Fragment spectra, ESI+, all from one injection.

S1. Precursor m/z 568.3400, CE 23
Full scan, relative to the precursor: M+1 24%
{104.1070, 0.078} C5H14NO+|{184.0733, 1.000} C5H15NO4P+|{202.0778, 0.089}|{343.1943, 0.056}|{540.2405, 0.047}|{550.3289, 0.067} C30H49NO6P+ loss of H2O|{568.3380, 0.187} C30H51NO7P+ (precursor).
Call: Level 3: LPC 22:6 | C30H50NO7P | [M+H]+. tR 4.3 min.

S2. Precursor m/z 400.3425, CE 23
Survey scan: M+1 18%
{52.0257, 0.022}|{60.0808, 0.027} C3H10N+|{62.0435, 0.022}|{85.0284, 0.053} C4H5O2+|{165.9121, 0.023}|{175.1213, 0.021}|{199.0352, 0.024}|{202.0778, 0.113}|{236.1776, 0.023}|{263.3138, 0.021}|{277.9851, 0.024}|{297.2979, 0.027}|{341.2682, 0.078} C20H37O4+ loss of C3H9N|{400.3420, 1.000} C23H46NO4+ (precursor).
Call: CAR 16:0, C23H45NO4, [M+H]+; acylcarnitine by its class-specific fragments. The spectrum gives chain length, not branching or attachment site. tR 4.3 min.

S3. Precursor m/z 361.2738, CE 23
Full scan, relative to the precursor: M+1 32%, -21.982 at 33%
{67.0542, 0.090} C5H7+|{79.0542, 0.063} C6H7+|{81.0699, 0.114} C6H9+|{91.0542, 0.071} C7H7+|{93.0699, 0.078} C7H9+|{95.0855, 0.096} C7H11+|{105.0699, 0.072} C8H9+|{107.0857, 0.083} C8H11+|{119.0854, 0.117} C9H11+|{121.1010, 0.046} C9H13+|{129.0545, 0.150} C6H9O3+|{133.1013, 0.123} C10H13+|{147.1169, 0.050} C11H15+|{171.1172, 0.065} C13H15+|{202.0778, 0.120}|{203.1797, 0.190} C15H23+|{269.2271, 0.048} C20H29+ loss of C3H8O3|{361.2735, 1.000} C23H37O3+ (precursor).
Call: The ion is C23H37O3+. Confidence 1.00. tR 4.3 min.

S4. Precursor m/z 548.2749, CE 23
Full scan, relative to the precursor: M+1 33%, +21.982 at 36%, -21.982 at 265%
{164.0082, 0.255} C2H8NNaO4P+|{184.0732, 0.684}|{202.0778, 0.152}|{385.2740, 0.090} C25H37O3+|{407.2552, 0.221} C25H36NaO3+|{505.2323, 1.000} C25H39NaO7P+ loss of C2H5N|{548.2742, 0.763} C27H44NNaO7P+ (precursor).
Call: The ion is C27H44NNaO7P+. Likely class: Glycerophospholipids. Confidence 0.97. tR 4.3 min.

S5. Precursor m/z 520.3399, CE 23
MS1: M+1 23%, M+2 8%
{104.1068, 0.182} C5H14NO+|{184.0733, 1.000} C5H15NO4P+|{202.0779, 0.129}|{502.3289, 0.081} C26H49NO6P+ loss of H2O|{520.3390, 0.526} C26H51NO7P+ (precursor).
Call: LPC 18:2, C26H50NO7P, [M+H]+; lysophosphatidylcholine by its class-specific fragments. The chain is known only by its carbons and double bonds. tR 4.4 min.

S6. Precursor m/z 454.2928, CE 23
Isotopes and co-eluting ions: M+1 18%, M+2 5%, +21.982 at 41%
{62.0601, 0.148} C2H8NO+|{74.9967, 0.090}|{128.8585, 0.078}|{139.9388, 0.087}|{170.0186, 0.098}|{202.0777, 0.572}|{203.0823, 0.149}|{276.3151, 0.093}|{292.7284, 0.098}|{293.0418, 0.090}|{313.2739, 1.000} C19H37O3+|{392.1312, 0.093}.
Call: Lipid: LPE 16:0 (C21H44NO7P, [M+H]+). tR 4.5 min.

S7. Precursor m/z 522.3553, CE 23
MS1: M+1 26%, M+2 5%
{104.1069, 0.203} C5H14NO+|{184.0731, 1.000} C5H15NO4P+|{504.3443, 0.105} C26H51NO6P+ loss of H2O|{522.3549, 0.592} C26H53NO7P+ (precursor).
Call: The ion is C26H53NO7P+. Likely class: Glycerophospholipids. Confidence 1.00. tR 4.7 min.

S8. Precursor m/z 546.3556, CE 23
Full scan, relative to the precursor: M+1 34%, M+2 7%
{104.1069, 0.088} C5H14NO+|{184.0732, 1.000} C5H15NO4P+|{202.0779, 0.059}|{528.3452, 0.050} C28H51NO6P+ loss of H2O|{546.3552, 0.312} C28H53NO7P+ (precursor).
Call: lysophosphatidylcholine; LPC 20:3; C28H52NO7P; [M+H]+. Double-bond position and branching are not determined. tR 4.7 min.

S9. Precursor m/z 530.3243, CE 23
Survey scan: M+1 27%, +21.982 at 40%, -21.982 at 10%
{80.9408, 0.061}|{164.0081, 0.248}|{202.0779, 0.244}|{252.8605, 0.062}|{367.2858, 0.086}|{389.2691, 0.148} C24H37O4+|{389.3047, 1.000} C25H41O3+|{429.8578, 0.052}|{487.2432, 0.374}.
Call: lysophosphatidylethanolamine; LPE 22:4; C27H48NO7P; [M+H]+. tR 4.7 min.

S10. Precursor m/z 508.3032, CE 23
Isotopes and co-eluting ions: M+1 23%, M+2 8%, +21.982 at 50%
{104.1072, 0.078} C5H14NO+|{168.0126, 0.073}|{184.0735, 0.164} C5H15NO4P+|{202.0769, 0.326} C16H10+•|{249.9331, 0.062}|{367.2842, 1.000} C22H39O4+|{476.4145, 0.069}|{480.5057, 0.062}.
Call: The ion is C24H47NO8P+. Likely class: Glycerophospholipids. Confidence 0.91. tR 4.7 min.

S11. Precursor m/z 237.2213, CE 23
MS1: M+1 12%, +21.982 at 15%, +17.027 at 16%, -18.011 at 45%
{95.0855, 0.031} C7H11+|{97.1011, 0.041} C7H13+|{103.0387, 0.032}|{115.0386, 0.024}|{121.1011, 0.030} C9H13+|{123.1165, 0.034} C9H15+|{135.1169, 0.038} C10H15+|{137.1325, 0.036} C10H17+|{149.1321, 0.029} C11H17+ loss of C5H12O|{202.0774, 0.124}|{219.2105, 0.182} C16H27+ loss of H2O|{237.2209, 1.000} C16H29O+ (precursor).
Call: Likely formula C16H28O ([M+H]+, ion C16H29O+). Confidence 0.93. tR 4.8 min.
Structure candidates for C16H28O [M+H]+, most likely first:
  2,4,6,6,8-pentamethyltricyclo[5.3.1.01,5]undecan-8-ol, CC1CC(C)C23CCC(C)(O)C(C2)C(C)(C)C13 0.32
  Isobornyl cyclohexanol, CC1C2CC(CC2C2CCCC(O)C2)C1(C)C 0.04
  other 0.64

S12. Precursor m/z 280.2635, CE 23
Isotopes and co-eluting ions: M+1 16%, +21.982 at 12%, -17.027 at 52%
{81.0699, 0.049} C6H9+|{107.0066, 0.045}|{112.8657, 0.046}|{118.0730, 0.042}|{119.8668, 0.043}|{202.0773, 0.235}|{203.0814, 0.056}|{245.2261, 0.208} C18H29+ loss of H2O + NH3|{252.8980, 0.041}|{263.2364, 0.346} C18H31O+ loss of NH3|{274.1964, 0.047}|{280.2633, 1.000} C18H34NO+ (precursor).
Call: The ion is C18H34NO+. Confidence 0.99. tR 4.8 min.

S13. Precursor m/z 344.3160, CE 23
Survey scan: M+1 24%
{106.0861, 0.048} C4H12NO2+|{202.0779, 0.045}|{283.2629, 1.000} C18H35O2+ loss of C2H7NO|{344.3157, 0.726} C20H42NO3+ (precursor).
Call: The ion is C20H42NO3+. Likely class: Fatty Acyls. Confidence 1.00. tR 4.8 min.

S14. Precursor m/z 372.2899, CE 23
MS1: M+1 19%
{62.0601, 0.378} C2H8NO+|{66.0492, 0.073}|{89.9804, 0.084}|{115.8883, 0.075}|{116.1070, 0.103} C6H14NO+|{134.1173, 0.099} C6H16NO2+|{136.1349, 0.088}|{158.9750, 0.086}|{202.0781, 0.332}|{224.0979, 0.089}|{291.7738, 0.086}|{356.0704, 0.153}|{372.2895, 1.000} C24H38NO2+ (precursor).
Call: N-acylethanolamine; NAE 22:6; C24H37NO2; [M+H]+. The chain is known only by its carbons and double bonds. tR 4.8 min.

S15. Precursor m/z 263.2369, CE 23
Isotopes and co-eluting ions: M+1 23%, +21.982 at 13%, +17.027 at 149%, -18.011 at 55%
{81.0698, 0.055} C6H9+|{95.0855, 0.021} C7H11+|{97.0171, 0.021}|{109.1010, 0.051} C8H13+|{121.1009, 0.021} C9H13+|{137.1320, 0.026} C10H17+|{151.1481, 0.036} C11H19+|{161.8833, 0.021}|{163.1481, 0.033} C12H19+|{175.1481, 0.036} C13H19+ loss of C5H12O|{202.0773, 0.109}|{245.2266, 0.156} C18H29+ loss of H2O|{263.2368, 1.000} C18H31O+ (precursor).
Call: Likely formula C18H30O ([M+H]+, ion C18H31O+). Confidence 0.94. tR 5.0 min.
Structure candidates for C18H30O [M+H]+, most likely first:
  CC12CCCC(O)(C1)C1CC3(CCCCC3)C1CC2 0.19
  CC12CCCC1C1CCC3(O)CCCCC3C1CC2 0.06
  CC12CCCC1C1CCC3CC(O)CC3(C)C1CC2 0.05
  other 0.70

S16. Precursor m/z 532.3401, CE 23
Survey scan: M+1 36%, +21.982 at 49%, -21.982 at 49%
{104.1070, 0.065}|{202.0779, 0.174}|{391.3208, 1.000} C25H43O3+|{532.3353, 0.042} C27H51NO7P+ (precursor).
Call: Fragments are those of a lysophosphatidylethanolamine. Mass fits LPE 22:3, C27H50NO7P, as [M+H]+. The chain is known only by its carbons and double bonds. tR 5.0 min.

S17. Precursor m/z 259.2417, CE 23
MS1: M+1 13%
{81.0699, 0.008} C6H9+|{95.0857, 0.023} C7H11+|{109.1011, 0.026} C8H13+|{121.1011, 0.011} C9H13+|{123.1168, 0.019} C9H15+|{135.1169, 0.104} C10H15+|{137.1328, 0.009} C10H17+|{147.1170, 0.011} C11H15+|{149.1325, 0.046} C11H17+|{161.1326, 0.028} C12H17+ loss of C7H14|{163.1483, 0.025} C12H19+ loss of C7H12|{175.1482, 0.019} C13H19+ loss of C6H12|{177.1639, 0.042} C13H21+ loss of C6H10|{189.1639, 0.023} C14H21+ loss of C5H10|{202.0781, 0.029}|{203.1795, 0.066} C15H23+ loss of C4H8|{217.1971, 0.008}|{259.2422, 1.000} C19H31+ (precursor).
Call: The ion is C19H31+. Confidence 1.00. tR 5.1 min.

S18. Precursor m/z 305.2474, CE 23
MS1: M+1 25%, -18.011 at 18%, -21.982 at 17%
{109.1016, 0.033} C8H13+|{175.8394, 0.035}|{202.0779, 0.126}|{207.9484, 0.032}|{240.2004, 0.033}|{259.2421, 0.448} C19H31+ loss of CH2O2|{287.2366, 0.078} C20H31O+ loss of H2O|{305.2476, 1.000} C20H33O2+ (precursor).
Call: Likely formula C20H32O2 ([M+H]+, ion C20H33O2+). Confidence 0.98. tR 5.1 min.
Structure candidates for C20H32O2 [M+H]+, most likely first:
  8-Abietenic acid, CC(C)C1CCC2=C(CCC3C(C)(C(=O)O)CCCC23C)C1 0.21
  Dihydroisopimaric acid, CCC1(C)CCC2C(=CCC3C(C)(C(=O)O)CCCC23C)C1 0.09
  other 0.70

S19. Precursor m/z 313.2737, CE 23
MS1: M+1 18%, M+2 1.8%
{57.0335, 0.012} C3H5O+|{57.0699, 0.033} C4H9+|{69.0698, 0.008} C5H9+|{71.0855, 0.028} C5H11+|{81.0698, 0.013} C6H9+|{83.0855, 0.017} C6H11+|{85.1012, 0.017} C6H13+|{95.0855, 0.023} C7H11+|{97.1011, 0.010} C7H13+|{109.1011, 0.016} C8H13+|{123.1168, 0.010} C9H15+|{137.1326, 0.006} C10H17+|{239.2370, 0.026} C16H31O+ loss of C3H6O2|{257.2476, 0.030} C16H33O2+ loss of C3H4O|{313.2735, 1.000} C19H37O3+ (precursor).
Call: The ion is C19H37O3+. Likely class: Glycerolipids. Possibly formed in the source. Confidence 1.00. tR 5.2 min.

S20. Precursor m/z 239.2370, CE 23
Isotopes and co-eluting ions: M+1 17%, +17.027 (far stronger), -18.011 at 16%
{57.0699, 1.000} C4H9+|{67.0542, 0.216} C5H7+|{69.0699, 0.168} C5H9+|{70.0657, 0.062}|{71.0855, 0.647} C5H11+|{81.0698, 0.387} C6H9+|{83.0855, 0.559} C6H11+|{85.1012, 0.442} C6H13+|{95.0855, 0.744} C7H11+|{97.1010, 0.294} C7H13+|{109.1012, 0.480} C8H13+|{123.1168, 0.276} C9H15+|{137.1324, 0.092} C10H17+|{202.0775, 0.303}|{236.0725, 0.052}|{239.2360, 0.338} C16H31O+ (precursor).
Call: The ion is C16H31O+. Likely class: Fatty Acyls. Confidence 1.00. tR 5.2 min.

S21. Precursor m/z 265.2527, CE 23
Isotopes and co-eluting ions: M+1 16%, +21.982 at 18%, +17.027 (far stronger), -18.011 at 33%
{57.0699, 0.023} C4H9+|{69.0699, 0.019} C5H9+|{81.0699, 0.040} C6H9+|{83.0854, 0.056} C6H11+|{95.0856, 0.044} C7H11+|{97.1011, 0.042} C7H13+|{109.1012, 0.028} C8H13+|{111.1168, 0.034} C8H15+|{121.1011, 0.037} C9H13+|{123.1168, 0.025} C9H15+|{125.1323, 0.016} C9H17+|{135.1164, 0.061} C10H15+|{149.1326, 0.043} C11H17+|{163.1480, 0.027} C12H19+|{165.1631, 0.017} C12H21+|{202.0777, 0.053}|{247.2421, 0.210} C18H31+ loss of H2O|{265.2526, 1.000} C18H33O+ (precursor).
Call: The ion is C18H33O+. Likely class: Fatty Acyls. Confidence 1.00. tR 5.2 min.

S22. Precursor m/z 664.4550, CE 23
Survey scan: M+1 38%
{184.0732, 1.000} C5H15NO4P+|{664.4539, 0.254} C34H67NO9P+ (precursor).
Call: The ion is C34H67NO9P+. Likely class: Glycerophospholipids. Confidence 0.98. tR 5.4 min.

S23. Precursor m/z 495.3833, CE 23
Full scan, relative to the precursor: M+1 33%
{202.0773, 0.042}|{397.2737, 0.481} C26H37O3+ loss of C7H14|{453.3359, 1.000} C30H45O3+ loss of C3H6|{495.3822, 0.095} C33H51O3+ (precursor).
Call: Best ion formula, uncertain: C33H51O3+. Likely class: Prenol lipids. Confidence 0.81. tR 5.4 min.

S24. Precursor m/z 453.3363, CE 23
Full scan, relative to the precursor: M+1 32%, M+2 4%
{341.2114, 0.057} C22H29O3+|{397.2737, 1.000} C26H37O3+ loss of C4H8|{453.3355, 0.962} C30H45O3+ (precursor).
Call: The ion is C30H45O3+. Confidence 0.99. tR 5.4 min.

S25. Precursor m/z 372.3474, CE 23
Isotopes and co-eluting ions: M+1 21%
{134.1175, 0.043} C6H16NO2+|{202.0775, 0.084}|{311.2944, 1.000} C20H39O2+ loss of C2H7NO|{372.3473, 0.844} C22H46NO3+ (precursor).
Call: The ion is C22H46NO3+. Likely class: Fatty Acyls. Confidence 1.00. tR 5.4 min.

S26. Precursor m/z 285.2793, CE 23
{57.0699, 1.000} C4H9+|{71.0856, 0.863} C5H11+|{83.0855, 0.274} C6H11+|{85.1012, 0.613} C6H13+|{89.0597, 0.427}|{103.0753, 0.461} C5H11O2+|{202.0778, 0.510}.
Call: The ion is C18H37O2+. Likely class: Fatty Acyls. Possibly formed in the source. Confidence 1.00. tR 5.6 min.

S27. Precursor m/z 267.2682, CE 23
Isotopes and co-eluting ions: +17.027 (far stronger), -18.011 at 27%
{57.0699, 1.000} C4H9+|{67.0541, 0.305} C5H7+|{69.0698, 0.230} C5H9+|{71.0855, 0.928} C5H11+|{81.0698, 0.558} C6H9+|{83.0855, 0.422} C6H11+|{85.1010, 0.658} C6H13+|{95.0854, 0.876} C7H11+|{97.1009, 0.452} C7H13+|{109.1010, 0.625} C8H13+|{111.1167, 0.271} C8H15+|{123.1167, 0.436} C9H15+|{137.1325, 0.102} C10H17+|{151.1476, 0.104} C11H19+|{267.2687, 0.682} C18H35O+ (precursor).
Call: The ion is C18H35O+. Likely class: Fatty Acyls. Confidence 1.00. tR 5.7 min.

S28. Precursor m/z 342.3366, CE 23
{57.0699, 0.050} C4H9+|{71.0856, 0.044} C5H11+|{123.0376, 0.027}|{202.0779, 0.115}|{286.2820, 0.039}|{314.3415, 0.140} C20H44NO+ loss of CO|{324.3267, 0.081} C21H42NO+ loss of H2O|{342.3367, 1.000} C21H44NO2+ (precursor).
Call: The ion is C21H44NO2+. Confidence 0.92. tR 5.8 min.

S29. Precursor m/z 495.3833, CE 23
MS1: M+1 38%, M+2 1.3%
{397.2737, 0.473} C26H37O3+ loss of C7H14|{453.3362, 1.000} C30H45O3+ loss of C3H6|{495.3814, 0.113} C33H51O3+ (precursor).
Call: Best ion formula, uncertain: C33H51O3+. Confidence 0.77. tR 5.9 min.

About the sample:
Source: Homo sapiens
MS platform: Thermo Orbitrap Exploris 240
Time: 24 hours post infection
Treatment: HCMV infection (TB40/E-GFP)
Material: cultured fibroblast cells
Strain: HFF-hTERT fibroblasts
Title: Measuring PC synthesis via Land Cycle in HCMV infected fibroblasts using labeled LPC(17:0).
